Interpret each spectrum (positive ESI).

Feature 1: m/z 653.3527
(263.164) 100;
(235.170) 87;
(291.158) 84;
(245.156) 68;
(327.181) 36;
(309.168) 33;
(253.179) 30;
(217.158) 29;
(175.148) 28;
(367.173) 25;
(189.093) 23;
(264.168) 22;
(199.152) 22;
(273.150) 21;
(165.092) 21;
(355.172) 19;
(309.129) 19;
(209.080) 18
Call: Peaks explained: 291.158 C17H23O4+, 263.164 C16H23O3+, 235.170 C15H23O2+. Composition C34H53O12+; not identified further. It comes off at 4.1 min.

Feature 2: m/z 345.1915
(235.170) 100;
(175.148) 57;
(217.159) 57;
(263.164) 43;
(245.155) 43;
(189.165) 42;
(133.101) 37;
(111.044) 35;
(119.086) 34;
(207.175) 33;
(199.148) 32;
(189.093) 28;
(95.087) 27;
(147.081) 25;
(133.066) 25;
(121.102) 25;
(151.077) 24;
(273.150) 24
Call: Assigned ions: 235.170 C15H23O2+, 175.148 C13H19+. C17H29O7+; most likely C17H28O7 as [M+H]+. No structure assigned. It comes off at 3.5 min.
Ranked candidates for C17H28O7 [M+H]+: 3-hydroxytetradec-13-ene-1,3,4-tricarboxylic acid, C=CCCCCCCCCC(C(=O)O)C(O)(CCC(=O)O)C(=O)O: 0.10; O=C1CCC(C(=O)O)(C(CCCCCCCCCCO)C(=O)O)O1: 0.06; O=C(O)CCCCCCCCCCC(=O)CC(CC(=O)O)C(=O)O (in silico): 0.03; not listed: 0.81

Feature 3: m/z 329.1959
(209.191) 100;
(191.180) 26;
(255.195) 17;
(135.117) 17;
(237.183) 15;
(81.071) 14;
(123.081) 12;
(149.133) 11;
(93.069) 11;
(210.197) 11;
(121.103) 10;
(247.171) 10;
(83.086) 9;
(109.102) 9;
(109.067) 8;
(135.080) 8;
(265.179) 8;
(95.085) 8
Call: Main product ions: 209.191 C14H25O+, 191.180 C14H23+. Level 3: C17H28O6 | [M+H]+ | 2-[(1S)-1-carboxyundecyl]-5-oxotetrahydrofuran-2-carboxylic acid or isomer | CCCCCCCCCCC(C(=O)O)C1(C(=O)O)CCC(=O)O1 Chain isomers are possible. It comes off at 4.7 min.

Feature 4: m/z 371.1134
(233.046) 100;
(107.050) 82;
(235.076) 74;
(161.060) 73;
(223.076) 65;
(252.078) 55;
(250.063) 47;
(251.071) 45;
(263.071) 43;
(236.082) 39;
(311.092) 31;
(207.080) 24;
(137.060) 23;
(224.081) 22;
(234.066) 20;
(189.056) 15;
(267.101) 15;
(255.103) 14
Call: Marker ions: 107.050 hydroxybenzyl. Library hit: methyl 3-(4-hydroxyphenyl)-2-[(4-hydroxyphenyl)methyl]-4-methoxy-5-oxofuran-2-carboxylate; C20H18O7; [M+H]+; COC(=O)C1(Cc2ccc(O)cc2)OC(=O)C(OC)=C1c1ccc(O)cc1. A positional isomer or stereoisomer could give the same spectrum. It comes off at 3.8 min.

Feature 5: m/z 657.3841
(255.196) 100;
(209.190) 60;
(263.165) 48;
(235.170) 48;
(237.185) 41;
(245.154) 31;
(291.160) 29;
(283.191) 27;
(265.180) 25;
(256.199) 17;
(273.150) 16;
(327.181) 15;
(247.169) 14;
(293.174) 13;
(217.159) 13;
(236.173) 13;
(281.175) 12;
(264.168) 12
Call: Composition C34H57O12+; not identified further. It comes off at 4.4 min.
Ranked candidates for C17H28O6 [2M+H]+: CCCCCCCCCCC(C(=O)O)C1(C(=O)O)CCC(=O)O1: 0.30; 2,16-dioxoheptadecanedioic acid, O=C(O)C(=O)CCCCCCCCCCCCCC(=O)C(=O)O: 0.05; not listed: 0.65

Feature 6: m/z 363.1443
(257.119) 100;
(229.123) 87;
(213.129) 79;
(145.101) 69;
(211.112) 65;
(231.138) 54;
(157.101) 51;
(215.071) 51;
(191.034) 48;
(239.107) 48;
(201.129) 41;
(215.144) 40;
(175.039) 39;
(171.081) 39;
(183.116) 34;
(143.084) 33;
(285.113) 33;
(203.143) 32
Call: C19H23O7+; most likely C19H22O7 as [M+H]+. No structure assigned. It comes off at 4.0 min.

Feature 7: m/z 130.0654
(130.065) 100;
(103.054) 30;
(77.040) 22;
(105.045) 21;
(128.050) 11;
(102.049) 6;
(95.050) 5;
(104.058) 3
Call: Main product ions: 103.054 C8H7+, 77.040 C6H5+. [M+H]+ of Quinoline (C9H7N); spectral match. c1ccc2ncccc2c1 The spectrum does not separate it from Isoquinoline (c1ccc2cnccc2c1). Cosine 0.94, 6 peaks. It comes off at 3.4 min.

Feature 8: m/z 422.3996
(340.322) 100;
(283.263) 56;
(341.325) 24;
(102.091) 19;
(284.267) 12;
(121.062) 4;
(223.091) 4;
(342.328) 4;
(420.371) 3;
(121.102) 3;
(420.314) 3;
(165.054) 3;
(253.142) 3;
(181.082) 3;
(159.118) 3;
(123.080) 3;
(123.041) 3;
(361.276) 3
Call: Fragments: 340.322 C21H42NO2+, 283.263 C18H35O2+, 102.091 C5H12NO+. Composition C27H52NO2+; not identified further. It comes off at 5.5 min.

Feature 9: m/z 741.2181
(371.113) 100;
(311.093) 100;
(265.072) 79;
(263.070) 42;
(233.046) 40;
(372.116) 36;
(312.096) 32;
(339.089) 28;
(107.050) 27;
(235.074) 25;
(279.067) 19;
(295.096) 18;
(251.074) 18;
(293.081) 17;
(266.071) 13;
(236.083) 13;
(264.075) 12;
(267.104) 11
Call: Fragment formulas: 371.113 C20H19O7+, 311.093 C18H15O5+, 265.072 C13H13O6+, 263.070 C17H11O3+. Composition C40H37O14+; not identified further. It comes off at 3.8 min.

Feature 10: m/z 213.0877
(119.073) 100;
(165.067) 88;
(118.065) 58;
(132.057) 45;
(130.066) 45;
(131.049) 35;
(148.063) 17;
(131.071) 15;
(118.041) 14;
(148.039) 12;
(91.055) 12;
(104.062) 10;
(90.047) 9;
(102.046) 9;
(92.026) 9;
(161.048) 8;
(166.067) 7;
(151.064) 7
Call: [M+H]+ of C9H12N2O4; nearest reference NC(CO)C(O)c1ccc([N+](=O)[O-])cc1, or a close isomer. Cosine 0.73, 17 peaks. It comes off at 0.5 min.

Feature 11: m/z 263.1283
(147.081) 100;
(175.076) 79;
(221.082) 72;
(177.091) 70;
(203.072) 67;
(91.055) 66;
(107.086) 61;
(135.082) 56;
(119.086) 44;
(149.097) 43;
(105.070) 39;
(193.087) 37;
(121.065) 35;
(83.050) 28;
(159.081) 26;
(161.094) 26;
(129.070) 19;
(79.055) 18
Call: Main product ions: 221.082 C12H13O4+, 177.091 C11H13O2+, 175.076 C11H11O2+, 147.081 C10H11O+. C15H19O4+; most likely C15H18O4 as [M+H]+. No structure assigned. It comes off at 4.2 min.
Ranked candidates for C15H18O4 [M+H]+: CC=CC(=O)C1C(=O)OC(C)(C=CC=CCC)C1=O: 0.14; Cyclogregatin, CCC=CC=CC1(C)OC2=C(C(=O)CC(C)O2)C1=O: 0.10; not listed: 0.76

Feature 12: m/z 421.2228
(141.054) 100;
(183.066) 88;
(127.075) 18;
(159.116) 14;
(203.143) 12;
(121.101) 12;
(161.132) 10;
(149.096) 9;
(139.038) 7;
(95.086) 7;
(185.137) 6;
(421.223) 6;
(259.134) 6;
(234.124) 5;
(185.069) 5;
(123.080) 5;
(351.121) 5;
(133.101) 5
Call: Peaks explained: 203.143 C14H19O+, 183.066 C9H11O4+, 161.132 C12H17+, 141.054 C7H9O3+, 127.075 C7H11O2+, 121.101 C9H13+. C23H33O7+; most likely C23H32O7 as [M+H]+. No structure assigned. It comes off at 3.4 min.
Ranked candidates for C23H32O7 [M+H]+: Norpenicyrone, COc1cc(=O)oc(C(C)(O)C=C(C)C(O)C(C)=CC2(C)OC(C)C3(C)OC23)c1C: 0.06; COc1cc(=O)oc(C(C)(O)C(O)C(C)=CC(C)=CC2(C)OC(C)C3(C)OC23)c1C: 0.05; not listed: 0.89

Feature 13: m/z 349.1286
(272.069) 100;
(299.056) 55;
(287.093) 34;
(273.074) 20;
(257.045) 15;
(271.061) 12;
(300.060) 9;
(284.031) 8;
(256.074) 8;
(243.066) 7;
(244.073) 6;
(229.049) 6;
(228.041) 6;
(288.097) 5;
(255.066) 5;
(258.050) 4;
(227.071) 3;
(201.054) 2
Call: Main product ions: 287.093 C16H15O5+, 271.061 C15H11O5+. C18H21O7+; most likely C18H20O7 as [M+H]+. No structure assigned. Class: Benzene and substituted derivatives. It comes off at 4.0 min.

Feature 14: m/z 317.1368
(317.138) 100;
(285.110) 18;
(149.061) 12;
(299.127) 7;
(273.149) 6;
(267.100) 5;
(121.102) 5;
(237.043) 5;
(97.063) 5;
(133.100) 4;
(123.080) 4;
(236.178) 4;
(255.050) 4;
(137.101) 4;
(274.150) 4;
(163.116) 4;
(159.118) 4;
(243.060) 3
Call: Fragments: 299.127 C16H20NaO4+, 285.110 C15H18NaO4+, 149.061 C9H9O2+. Composition C16H22NaO5+; not identified further. It comes off at 4.4 min.

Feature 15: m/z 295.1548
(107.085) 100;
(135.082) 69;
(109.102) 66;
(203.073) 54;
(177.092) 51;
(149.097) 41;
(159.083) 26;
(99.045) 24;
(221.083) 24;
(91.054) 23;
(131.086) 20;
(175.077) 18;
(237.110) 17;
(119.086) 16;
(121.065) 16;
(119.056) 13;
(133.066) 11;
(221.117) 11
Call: Peaks explained: 135.082 C9H11O+, 107.085 C8H11+. C16H23O5+; most likely C16H22O5 as [M+H]+. No structure assigned. It comes off at 4.5 min.

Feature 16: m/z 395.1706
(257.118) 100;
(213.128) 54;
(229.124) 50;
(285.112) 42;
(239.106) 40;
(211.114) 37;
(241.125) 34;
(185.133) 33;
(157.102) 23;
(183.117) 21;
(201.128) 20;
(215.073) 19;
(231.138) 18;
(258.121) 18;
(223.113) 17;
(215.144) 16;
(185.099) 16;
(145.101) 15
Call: Fragment formulas: 285.112 C17H17O4+, 257.118 C16H17O3+, 229.124 C15H17O2+, 213.128 C15H17O+. C20H27O8+; most likely C20H26O8 as [M+H]+. No structure assigned. It comes off at 3.5 min.
Ranked candidates for C20H26O8 [M+H]+: C=C1CC2OC(=O)C(C)C2C(CC(=O)O)(C(=O)OC)C1CCC(C)=CC(=O)O: 0.12; pseudolaric acid B3, COC(=O)C1=CCC23CCC(C(C)(CCC(=O)O)OC2=O)C3(OC(C)=O)CC1: 0.11; not listed: 0.77

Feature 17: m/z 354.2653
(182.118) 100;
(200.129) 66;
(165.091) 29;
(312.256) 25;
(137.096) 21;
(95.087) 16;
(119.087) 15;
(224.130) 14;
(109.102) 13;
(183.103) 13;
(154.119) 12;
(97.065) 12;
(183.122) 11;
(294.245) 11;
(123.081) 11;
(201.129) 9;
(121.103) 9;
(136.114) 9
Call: Peaks explained: 312.256 C18H34NO3+, 200.129 C10H18NO3+, 182.118 C10H16NO2+, 165.091 C10H13O2+. Composition C20H36NO4+; not identified further. It comes off at 5.1 min.

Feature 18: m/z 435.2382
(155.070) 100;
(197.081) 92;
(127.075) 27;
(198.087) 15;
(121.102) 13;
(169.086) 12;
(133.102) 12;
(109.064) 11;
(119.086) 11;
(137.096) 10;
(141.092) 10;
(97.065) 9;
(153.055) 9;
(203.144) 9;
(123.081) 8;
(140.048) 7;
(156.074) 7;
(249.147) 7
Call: Fragments: 155.070 C8H11O3+, 127.075 C7H11O2+, 121.102 C9H13+. Level 2: Verrucosidinol | C24H34O7 | [M+H]+ | COc1c(C)c(C(C)(O)C(O)C(C)=CC(C)=CC2(C)OC(C)C3(C)OC23)oc(=O)c1C Alternative with the same formula: Penicyrone B (COc1c(C)c(C(C)(O)C=C(C)C(O)C(C)=CC2(C)OC(C)C3(C)OC23)oc(=O)c1C). It comes off at 3.7 min.

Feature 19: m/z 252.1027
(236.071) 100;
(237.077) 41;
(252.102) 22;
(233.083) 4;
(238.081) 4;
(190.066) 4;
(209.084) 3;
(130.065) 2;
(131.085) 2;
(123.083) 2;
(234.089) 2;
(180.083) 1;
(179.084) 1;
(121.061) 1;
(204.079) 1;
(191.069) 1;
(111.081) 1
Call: C16H14NO2+; most likely C16H13NO2 as [M+H]+. No structure assigned. It comes off at 4.0 min.
Ranked candidates for C16H13NO2 [M+H]+: 3-O-Methylviridicatin, COc1c(-c2ccccc2)c2ccccc2[nH]c1=O: 0.45; not listed: 0.55

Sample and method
MS platform: impact HD
Preparation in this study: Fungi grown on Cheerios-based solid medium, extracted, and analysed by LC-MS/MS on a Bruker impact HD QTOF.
Sample: medium: Cheerios-based medium; material: fungal culture extract; run type: medium control
Study: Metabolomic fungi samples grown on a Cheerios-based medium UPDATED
